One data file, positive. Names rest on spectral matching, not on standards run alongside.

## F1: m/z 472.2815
472.281(1.000) = precursor, 72.081(0.998) = C4H10N+, 206.118(0.937) = C12H16NO2+, 236.128(0.825) = C13H18NO3+, 86.096(0.289) = C5H12N+, 137.060(0.217) = C8H9O2+, 205.133(0.180) = C12H17N2O+, 235.144(0.171) = C13H19N2O2+, 207.121(0.156), 237.131(0.144)
Call: C26H38N3O5+; most likely C26H37N3O5 as [M+H]+. No structure assigned. Likely class: Phenols. (p = 0.94). Retention time: 2.4 min.
Candidates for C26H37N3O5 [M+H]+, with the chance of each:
- COc1cc(CCC(=O)NCCCN(CCCCN)C(=O)CCc2ccc(O)cc2)ccc1O (in silico): 0.12
- COc1cc(CCC(=O)N(CCCCN)CCCNC(=O)CCc2ccc(O)cc2)ccc1O (in silico): 0.05
- other: 0.83

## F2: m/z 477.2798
477.278(1.000) = precursor, 126.022(0.555) = C2H8NO3S+, 335.236(0.357), 352.263(0.211) = C24H34NO+, 208.064(0.205) = C7H14NO4S+, 460.250(0.135) = C26H38NO4S+ loss of NH3, 157.101(0.120) = C12H13+, 217.159(0.102) = C15H21O+, 317.225(0.094), 199.148(0.084) = C15H19+
Call: Formula only (level 4): ion C26H41N2O4S+; adduct uncertain. Retention time: 3.2 min.

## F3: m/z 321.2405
321.239(1.000) = precursor, 81.070(0.101) = C6H9+, 95.086(0.087) = C7H11+, 107.086(0.062) = C8H11+, 121.103(0.061), 71.086(0.059) = C5H11+, 67.055(0.059) = C5H7+, 69.070(0.053) = C5H9+, 93.071(0.052) = C7H9+, 303.231(0.052) = C20H31O2+ loss of H2O
Call: Level 3: C20H32O3 | [M+H]+ | FA 20:4;O or isomer. Alternative with the same formula: 6-Oxocativic acid. Class: fatty acid. Retention time: 5.5 min.

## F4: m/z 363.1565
194.081(1.000) = C10H12NO3+, 166.086(0.481) = C9H12NO2+, 152.071(0.415) = C8H10NO2+, 86.096(0.215) = C5H12N+, 70.065(0.157) = C4H8N+, 136.076(0.143) = C8H10NO+, 195.085(0.136), 72.081(0.108) = C4H10N+, 123.044(0.106) = C7H7O2+, 265.158(0.102)
Call: C18H23N2O6+; most likely C18H22N2O6 as [M+H]+. No structure assigned. (p = 0.94). Retention time: 2.5 min.

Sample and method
Sample origin: Mus musculus
Acquired on: Q-Exactive
Preparation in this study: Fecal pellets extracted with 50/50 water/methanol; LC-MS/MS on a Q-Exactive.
Medium: high-fat diet
Setting: In chamber
Cage: 1
Treatment: intermittent hypoxia (IHH)
Time: collection 5
Dose: 8 weeks
Genotype: LDLR knockout
Material: feces
Extract: 50/50 water/methanol
Latitude and longitude as deposited: 32.84 N, 117.26 W
Title: Mouse Fecal Metabolites
